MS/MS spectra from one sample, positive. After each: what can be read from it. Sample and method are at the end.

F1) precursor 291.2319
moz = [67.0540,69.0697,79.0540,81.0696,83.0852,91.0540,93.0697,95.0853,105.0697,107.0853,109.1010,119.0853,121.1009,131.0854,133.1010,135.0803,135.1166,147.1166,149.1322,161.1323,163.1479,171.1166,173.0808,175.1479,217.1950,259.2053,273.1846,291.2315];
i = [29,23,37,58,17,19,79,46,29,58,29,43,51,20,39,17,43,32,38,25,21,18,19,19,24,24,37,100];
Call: Composition C19H31O2+; not identified further. (p = 1.00). RT = 622 s.
Peak assignments: 67.0540 = C5H7+; 69.0697 = C5H9+; 79.0540 = C6H7+; 81.0696 = C6H9+; 83.0852 = C6H11+; 91.0540 = C7H7+; 93.0697 = C7H9+; 95.0853 = C7H11+; 105.0697 = C8H9+; 107.0853 = C8H11+; 109.1010 = C8H13+; 119.0853 = C9H11+; 121.1009 = C9H13+; 131.0854 = C10H11+; 133.1010 = C10H13+; 135.0803 = C9H11O+; 135.1166 = C10H15+; 147.1166 = C11H15+; 149.1322 = C11H17+; 161.1323 = C12H17+; 163.1479 = C12H19+; 175.1479 = C13H19+; 217.1950 = C16H25+ loss of C3H6O2; 259.2053 = C18H27O+ loss of CH4O; 291.2315 = precursor

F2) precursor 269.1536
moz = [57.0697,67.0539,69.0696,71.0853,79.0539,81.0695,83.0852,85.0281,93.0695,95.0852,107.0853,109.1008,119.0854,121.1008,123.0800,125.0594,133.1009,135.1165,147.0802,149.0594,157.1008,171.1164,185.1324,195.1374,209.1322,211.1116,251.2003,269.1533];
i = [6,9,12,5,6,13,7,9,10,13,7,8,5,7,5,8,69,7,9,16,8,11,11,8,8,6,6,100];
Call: Composition C18H21O2+; not identified further. (p = 0.99). RT = 628 s.
Peak assignments: 57.0697 = C4H9+; 67.0539 = C5H7+; 69.0696 = C5H9+; 71.0853 = C5H11+; 79.0539 = C6H7+; 81.0695 = C6H9+; 83.0852 = C6H11+; 85.0281 = C4H5O2+; 93.0695 = C7H9+; 95.0852 = C7H11+; 107.0853 = C8H11+; 109.1008 = C8H13+; 119.0854 = C9H11+; 121.1008 = C9H13+; 123.0800 = C8H11O+; 125.0594 = C7H9O2+; 133.1009 = C10H13+; 135.1165 = C10H15+; 147.0802 = C10H11O+; 149.0594 = C9H9O2+; 157.1008 = C12H13+; 171.1164 = C13H15+ loss of C5H6O2; 185.1324 = C14H17+ loss of C4H4O2; 209.1322 = C16H17+ loss of C2H4O2; 211.1116 = C15H15O+ loss of C3H6O; 269.1533 = precursor

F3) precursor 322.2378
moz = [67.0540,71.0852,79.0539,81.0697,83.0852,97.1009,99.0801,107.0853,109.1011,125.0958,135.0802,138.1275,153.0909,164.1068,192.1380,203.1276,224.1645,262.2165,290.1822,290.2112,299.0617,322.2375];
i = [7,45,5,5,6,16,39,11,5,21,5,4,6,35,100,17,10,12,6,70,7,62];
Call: Likely formula C19H31NO3 ([M+H]+, ion C19H32NO3+). (p = 0.99). RT = 633 s.
Peak assignments: 67.0540 = C5H7+; 71.0852 = C5H11+; 79.0539 = C6H7+; 81.0697 = C6H9+; 83.0852 = C6H11+; 97.1009 = C7H13+; 99.0801 = C6H11O+; 107.0853 = C8H11+; 109.1011 = C8H13+; 125.0958 = C8H13O+; 135.0802 = C9H11O+; 138.1275 = C9H16N+; 153.0909 = C9H13O2+; 164.1068 = C10H14NO+; 192.1380 = C12H18NO+; 224.1645 = C13H22NO2+ loss of C6H10O; 262.2165 = C17H28NO+ loss of C2H4O2; 290.2112 = C18H28NO2+ loss of CH4O; 322.2375 = precursor

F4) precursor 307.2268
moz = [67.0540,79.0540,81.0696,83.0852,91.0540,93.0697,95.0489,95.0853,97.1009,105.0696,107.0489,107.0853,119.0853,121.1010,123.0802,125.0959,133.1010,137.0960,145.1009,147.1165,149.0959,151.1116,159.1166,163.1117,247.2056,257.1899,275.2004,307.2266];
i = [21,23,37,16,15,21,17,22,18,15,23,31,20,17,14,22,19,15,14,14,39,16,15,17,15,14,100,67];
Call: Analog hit: FA 18:2;O3 | [M+H-2H2O]+ | delta +14.0157 | +CH2. (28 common, 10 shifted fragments) Ion formula C19H31O3+. Most simply one more CH2 (methylated form or homolog), position undetermined. The formula is firmer than the structure. RT = 635 s.
Peak assignments: 67.0540 = C5H7+; 79.0540 = C6H7+; 81.0696 = C6H9+; 83.0852 = C6H11+; 91.0540 = C7H7+; 93.0697 = C7H9+; 95.0489 = C6H7O+; 95.0853 = C7H11+; 97.1009 = C7H13+; 105.0696 = C8H9+; 107.0489 = C7H7O+; 107.0853 = C8H11+; 119.0853 = C9H11+; 121.1010 = C9H13+; 123.0802 = C8H11O+; 125.0959 = C8H13O+; 133.1010 = C10H13+; 137.0960 = C9H13O+; 145.1009 = C11H13+; 147.1165 = C11H15+; 149.0959 = C10H13O+; 151.1116 = C10H15O+; 159.1166 = C12H15+; 163.1117 = C11H15O+; 247.2056 = C17H27O+ loss of C2H4O2; 257.1899 = C18H25O+ loss of CH6O2; 275.2004 = C18H27O2+ loss of CH4O; 307.2266 = precursor

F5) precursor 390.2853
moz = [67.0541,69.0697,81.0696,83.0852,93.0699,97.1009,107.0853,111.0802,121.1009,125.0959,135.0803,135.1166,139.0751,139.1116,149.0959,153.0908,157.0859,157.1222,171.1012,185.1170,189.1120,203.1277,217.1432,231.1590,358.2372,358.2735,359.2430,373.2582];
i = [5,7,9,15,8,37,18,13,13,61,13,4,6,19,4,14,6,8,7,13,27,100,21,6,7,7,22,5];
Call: Composition C20H40NO6+; not identified further. (p = 0.99). RT = 637 s.
Peak assignments: 67.0541 = C5H7+; 69.0697 = C5H9+; 81.0696 = C6H9+; 83.0852 = C6H11+; 93.0699 = C7H9+; 97.1009 = C7H13+; 107.0853 = C8H11+; 111.0802 = C7H11O+; 121.1009 = C9H13+; 125.0959 = C8H13O+; 135.0803 = C9H11O+; 135.1166 = C10H15+; 139.0751 = C8H11O2+; 139.1116 = C9H15O+; 149.0959 = C10H13O+; 153.0908 = C9H13O2+; 157.0859 = C8H13O3+; 157.1222 = C9H17O2+; 171.1012 = C9H15O3+; 185.1170 = C10H17O3+; 189.1120 = C9H17O4+; 203.1277 = C10H19O4+; 217.1432 = C11H21O4+; 231.1590 = C12H23O4+; 359.2430 = C19H35O6+ loss of CH5N; 373.2582 = C20H37O6+ loss of NH3

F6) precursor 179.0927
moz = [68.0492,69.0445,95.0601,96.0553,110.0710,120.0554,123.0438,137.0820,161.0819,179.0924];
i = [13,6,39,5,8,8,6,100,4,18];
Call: Composition C8H11N4O+; not identified further. (p = 1.00). RT = 639 s.
Peak assignments: 68.0492 = C4H6N+; 69.0445 = C3H5N2+; 95.0601 = C5H7N2+ loss of C3H4N2O; 96.0553 = C4H6N3+ loss of C4H5NO; 110.0710 = C5H8N3+ loss of C3H3NO; 120.0554 = C6H6N3+ loss of C2H5NO; 137.0820 = C6H9N4+ loss of C2H2O; 161.0819 = C8H9N4+ loss of H2O; 179.0924 = precursor

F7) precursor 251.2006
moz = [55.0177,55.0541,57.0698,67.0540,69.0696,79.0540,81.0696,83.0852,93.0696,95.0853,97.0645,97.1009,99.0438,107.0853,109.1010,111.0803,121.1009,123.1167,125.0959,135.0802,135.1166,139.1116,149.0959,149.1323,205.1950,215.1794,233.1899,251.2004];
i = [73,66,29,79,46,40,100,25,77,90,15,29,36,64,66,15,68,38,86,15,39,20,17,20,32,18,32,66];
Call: Composition C16H27O2+; not identified further. (p = 1.00). RT = 642 s.
Peak assignments: 55.0177 = C3H3O+; 55.0541 = C4H7+; 57.0698 = C4H9+; 67.0540 = C5H7+; 69.0696 = C5H9+; 79.0540 = C6H7+; 81.0696 = C6H9+; 83.0852 = C6H11+; 93.0696 = C7H9+; 95.0853 = C7H11+; 97.0645 = C6H9O+; 97.1009 = C7H13+; 99.0438 = C5H7O2+; 107.0853 = C8H11+; 109.1010 = C8H13+; 111.0803 = C7H11O+; 121.1009 = C9H13+; 123.1167 = C9H15+; 125.0959 = C8H13O+; 135.0802 = C9H11O+; 135.1166 = C10H15+; 139.1116 = C9H15O+; 149.0959 = C10H13O+; 149.1323 = C11H17+; 205.1950 = C15H25+ loss of CH2O2; 215.1794 = C16H23+ loss of 2 H2O; 233.1899 = C16H25O+ loss of H2O; 251.2004 = precursor

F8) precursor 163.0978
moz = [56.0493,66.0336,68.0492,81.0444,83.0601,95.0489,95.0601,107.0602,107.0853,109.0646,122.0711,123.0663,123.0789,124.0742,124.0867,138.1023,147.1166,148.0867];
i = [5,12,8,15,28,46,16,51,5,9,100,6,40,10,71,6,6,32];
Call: Composition C8H11N4+; not identified further. (p = 0.95). RT = 647 s.
Peak assignments: 56.0493 = C3H6N+; 66.0336 = C4H4N+ loss of C4H7N3; 68.0492 = C4H6N+ loss of C4H5N3; 81.0444 = C4H5N2+ loss of C4H6N2; 83.0601 = C4H7N2+ loss of C4H4N2; 95.0601 = C5H7N2+ loss of C3H4N2; 107.0602 = C6H7N2+ loss of C2H4N2; 122.0711 = C6H8N3+ loss of C2H3N; 123.0663 = C5H7N4+ loss of C3H4; 123.0789 = C6H9N3+•; 124.0867 = C6H10N3+ loss of C2HN

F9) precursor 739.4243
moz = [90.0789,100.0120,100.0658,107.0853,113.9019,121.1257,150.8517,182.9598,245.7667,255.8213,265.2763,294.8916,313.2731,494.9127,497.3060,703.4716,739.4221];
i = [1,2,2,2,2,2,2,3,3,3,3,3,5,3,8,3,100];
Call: Not annotated. RT = 649 s

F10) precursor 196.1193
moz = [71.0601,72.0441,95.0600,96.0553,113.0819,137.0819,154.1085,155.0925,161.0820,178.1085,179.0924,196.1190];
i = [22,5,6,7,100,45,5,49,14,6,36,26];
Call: Composition C8H14N5O+; not identified further. (p = 0.99). RT = 653 s.
Peak assignments: 71.0601 = C3H7N2+; 72.0441 = C3H6NO+; 95.0600 = C5H7N2+; 96.0553 = C4H6N3+; 113.0819 = C4H9N4+ loss of C4H5NO; 137.0819 = C6H9N4+ loss of C2H5NO; 154.1085 = C6H12N5+ loss of C2H2O; 155.0925 = C6H11N4O+ loss of C2H3N; 161.0820 = C8H9N4+ loss of H2O + NH3; 178.1085 = C8H12N5+ loss of H2O; 179.0924 = C8H11N4O+ loss of NH3; 196.1190 = precursor

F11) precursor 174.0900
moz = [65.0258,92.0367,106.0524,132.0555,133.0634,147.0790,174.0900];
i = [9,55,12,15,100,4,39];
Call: Not annotated. RT = 655 s

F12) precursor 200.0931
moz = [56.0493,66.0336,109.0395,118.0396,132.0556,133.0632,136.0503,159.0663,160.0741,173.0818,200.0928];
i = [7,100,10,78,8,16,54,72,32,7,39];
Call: Composition C10H10N5+; not identified further. (p = 1.00). RT = 656 s.
Peak assignments: 56.0493 = C3H6N+; 66.0336 = C4H4N+; 118.0396 = C6H4N3+ loss of C4H6N2; 132.0556 = C7H6N3+ loss of C3H4N2; 133.0632 = C7H7N3+•; 159.0663 = C8H7N4+ loss of C2H3N; 160.0741 = C8H8N4+•; 173.0818 = C9H9N4+ loss of HCN; 200.0928 = precursor

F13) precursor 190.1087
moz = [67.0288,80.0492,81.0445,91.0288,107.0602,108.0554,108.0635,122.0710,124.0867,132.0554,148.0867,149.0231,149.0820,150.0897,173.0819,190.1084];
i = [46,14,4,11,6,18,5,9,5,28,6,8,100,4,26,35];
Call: Composition C9H12N5+; not identified further. (p = 0.99). RT = 657 s.
Peak assignments: 67.0288 = C3H3N2+; 80.0492 = C5H6N+; 81.0445 = C4H5N2+; 91.0288 = C5H3N2+ loss of C4H9N3; 107.0602 = C6H7N2+ loss of C3H5N3; 108.0554 = C5H6N3+ loss of C4H6N2; 122.0710 = C6H8N3+ loss of C3H4N2; 124.0867 = C6H10N3+ loss of C3H2N2; 132.0554 = C7H6N3+ loss of C2H6N2; 148.0867 = C8H10N3+ loss of CH2N2; 149.0820 = C7H9N4+ loss of C2H3N; 173.0819 = C9H9N4+ loss of NH3; 190.1084 = precursor

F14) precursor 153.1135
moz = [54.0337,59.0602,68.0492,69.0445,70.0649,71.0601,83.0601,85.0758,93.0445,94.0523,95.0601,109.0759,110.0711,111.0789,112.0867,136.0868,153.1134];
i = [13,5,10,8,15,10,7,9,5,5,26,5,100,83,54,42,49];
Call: Composition C7H13N4+; not identified further. (p = 1.00). RT = 657 s.
Peak assignments: 54.0337 = C3H4N+ loss of C4H9N3; 59.0602 = C2H7N2+ loss of C5H6N2; 68.0492 = C4H6N+ loss of C3H7N3; 69.0445 = C3H5N2+ loss of C4H8N2; 70.0649 = C4H8N+ loss of C3H5N3; 71.0601 = C3H7N2+ loss of C4H6N2; 83.0601 = C4H7N2+ loss of C3H6N2; 85.0758 = C4H9N2+ loss of C3H4N2; 93.0445 = C5H5N2+ loss of C2H8N2; 95.0601 = C5H7N2+ loss of C2H6N2; 109.0759 = C6H9N2+ loss of CH4N2; 110.0711 = C5H8N3+ loss of C2H5N; 112.0867 = C5H10N3+ loss of C2H3N; 136.0868 = C7H10N3+ loss of NH3; 153.1134 = precursor

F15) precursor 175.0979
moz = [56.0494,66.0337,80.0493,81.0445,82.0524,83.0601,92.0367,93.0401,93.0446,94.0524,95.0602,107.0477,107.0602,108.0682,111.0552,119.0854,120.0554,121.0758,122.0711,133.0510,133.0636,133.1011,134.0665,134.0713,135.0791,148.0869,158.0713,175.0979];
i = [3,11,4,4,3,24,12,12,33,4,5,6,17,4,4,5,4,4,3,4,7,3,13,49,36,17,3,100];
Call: Composition C9H11N4+; not identified further. (p = 0.99). RT = 660 s.
Peak assignments: 56.0494 = C3H6N+; 66.0337 = C4H4N+; 80.0493 = C5H6N+ loss of C4H5N3; 81.0445 = C4H5N2+ loss of C5H6N2; 83.0601 = C4H7N2+ loss of C5H4N2; 92.0367 = C5H4N2+•; 93.0446 = C5H5N2+ loss of C4H6N2; 95.0602 = C5H7N2+ loss of C4H4N2; 107.0477 = C5H5N3+•; 107.0602 = C6H7N2+ loss of C3H4N2; 120.0554 = C6H6N3+ loss of C3H5N; 121.0758 = C7H9N2+ loss of C2H2N2; 122.0711 = C6H8N3+ loss of C3H3N; 133.0510 = C6H5N4+ loss of C3H6; 133.0636 = C7H7N3+•; 134.0713 = C7H8N3+ loss of C2H3N; 135.0791 = C7H9N3+•; 148.0869 = C8H10N3+ loss of HCN; 158.0713 = C9H8N3+ loss of NH3; 175.0979 = precursor

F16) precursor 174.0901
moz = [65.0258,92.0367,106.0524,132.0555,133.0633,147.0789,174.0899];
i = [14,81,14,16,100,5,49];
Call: Unassigned. RT = 661 s

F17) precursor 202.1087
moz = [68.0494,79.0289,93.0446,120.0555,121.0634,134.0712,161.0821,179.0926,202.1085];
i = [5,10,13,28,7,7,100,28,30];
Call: Composition C10H12N5+; not identified further. (p = 0.99). RT = 662 s.
Peak assignments: 68.0494 = C4H6N+; 79.0289 = C4H3N2+; 93.0446 = C5H5N2+; 120.0555 = C6H6N3+ loss of C4H6N2; 134.0712 = C7H8N3+ loss of C3H4N2; 161.0821 = C8H9N4+ loss of C2H3N; 202.1085 = precursor

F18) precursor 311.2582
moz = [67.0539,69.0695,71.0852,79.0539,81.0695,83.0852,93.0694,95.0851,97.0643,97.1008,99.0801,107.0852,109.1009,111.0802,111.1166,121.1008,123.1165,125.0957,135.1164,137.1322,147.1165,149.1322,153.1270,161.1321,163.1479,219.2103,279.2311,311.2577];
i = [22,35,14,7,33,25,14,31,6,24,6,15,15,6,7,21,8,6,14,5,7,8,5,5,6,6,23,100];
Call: Composition C19H35O3+; not identified further. (p = 1.00). RT = 663 s.
Peak assignments: 67.0539 = C5H7+; 69.0695 = C5H9+; 71.0852 = C5H11+; 79.0539 = C6H7+; 81.0695 = C6H9+; 83.0852 = C6H11+; 93.0694 = C7H9+; 95.0851 = C7H11+; 97.0643 = C6H9O+; 97.1008 = C7H13+; 99.0801 = C6H11O+; 107.0852 = C8H11+; 109.1009 = C8H13+; 111.0802 = C7H11O+; 111.1166 = C8H15+; 121.1008 = C9H13+; 123.1165 = C9H15+; 125.0957 = C8H13O+; 135.1164 = C10H15+; 137.1322 = C10H17+; 147.1165 = C11H15+; 149.1322 = C11H17+; 153.1270 = C10H17O+; 161.1321 = C12H17+; 163.1479 = C12H19+; 219.2103 = C16H27+ loss of C3H8O3; 279.2311 = C18H31O2+ loss of CH4O; 311.2577 = precursor

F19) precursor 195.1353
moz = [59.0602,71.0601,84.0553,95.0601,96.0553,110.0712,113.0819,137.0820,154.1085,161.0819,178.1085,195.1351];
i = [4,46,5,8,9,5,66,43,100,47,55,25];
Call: Composition C8H15N6+; not identified further. (p = 0.99). RT = 666 s.
Peak assignments: 59.0602 = C2H7N2+; 71.0601 = C3H7N2+; 84.0553 = C3H6N3+; 95.0601 = C5H7N2+; 96.0553 = C4H6N3+ loss of C4H9N3; 110.0712 = C5H8N3+ loss of C3H7N3; 113.0819 = C4H9N4+ loss of C4H6N2; 137.0820 = C6H9N4+ loss of C2H6N2; 154.1085 = C6H12N5+ loss of C2H3N; 178.1085 = C8H12N5+ loss of NH3; 195.1351 = precursor

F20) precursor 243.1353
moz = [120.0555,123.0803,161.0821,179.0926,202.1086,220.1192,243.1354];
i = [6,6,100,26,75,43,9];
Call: Composition C12H15N6+; not identified further. Another ion of the same compound would help confirm this. (p = 0.97). RT = 668 s.
Peak assignments: 120.0555 = C6H6N3+; 161.0821 = C8H9N4+ loss of C4H6N2; 202.1086 = C10H12N5+ loss of C2H3N; 243.1354 = precursor

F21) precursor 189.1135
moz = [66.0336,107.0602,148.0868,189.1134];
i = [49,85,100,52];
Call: Composition C10H13N4+; not identified further. (p = 1.00). RT = 670 s.
Peak assignments: 66.0336 = C4H4N+; 107.0602 = C6H7N2+ loss of C4H6N2; 148.0868 = C8H10N3+ loss of C2H3N; 189.1134 = precursor

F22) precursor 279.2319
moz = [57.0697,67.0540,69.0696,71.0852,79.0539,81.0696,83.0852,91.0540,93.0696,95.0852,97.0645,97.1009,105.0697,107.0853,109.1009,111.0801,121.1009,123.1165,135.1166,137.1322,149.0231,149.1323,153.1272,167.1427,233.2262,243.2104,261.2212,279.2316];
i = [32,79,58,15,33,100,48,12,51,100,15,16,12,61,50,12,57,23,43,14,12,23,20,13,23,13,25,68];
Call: Composition C18H31O2+; not identified further. Class: Fatty Acyls. (p = 1.00). RT = 671 s.
Peak assignments: 57.0697 = C4H9+; 67.0540 = C5H7+; 69.0696 = C5H9+; 71.0852 = C5H11+; 79.0539 = C6H7+; 81.0696 = C6H9+; 83.0852 = C6H11+; 91.0540 = C7H7+; 93.0696 = C7H9+; 95.0852 = C7H11+; 97.0645 = C6H9O+; 97.1009 = C7H13+; 105.0697 = C8H9+; 107.0853 = C8H11+; 109.1009 = C8H13+; 111.0801 = C7H11O+; 121.1009 = C9H13+; 123.1165 = C9H15+; 135.1166 = C10H15+; 137.1322 = C10H17+; 149.1323 = C11H17+; 153.1272 = C10H17O+; 167.1427 = C11H19O+; 233.2262 = C17H29+ loss of CH2O2; 243.2104 = C18H27+ loss of 2 H2O; 261.2212 = C18H29O+ loss of H2O; 279.2316 = precursor

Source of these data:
Instrument: Orbitrap Fusion Lumos
Study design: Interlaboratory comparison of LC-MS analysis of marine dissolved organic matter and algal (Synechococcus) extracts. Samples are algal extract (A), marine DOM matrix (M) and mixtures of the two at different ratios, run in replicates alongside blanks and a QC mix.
Material: algal extract
Method: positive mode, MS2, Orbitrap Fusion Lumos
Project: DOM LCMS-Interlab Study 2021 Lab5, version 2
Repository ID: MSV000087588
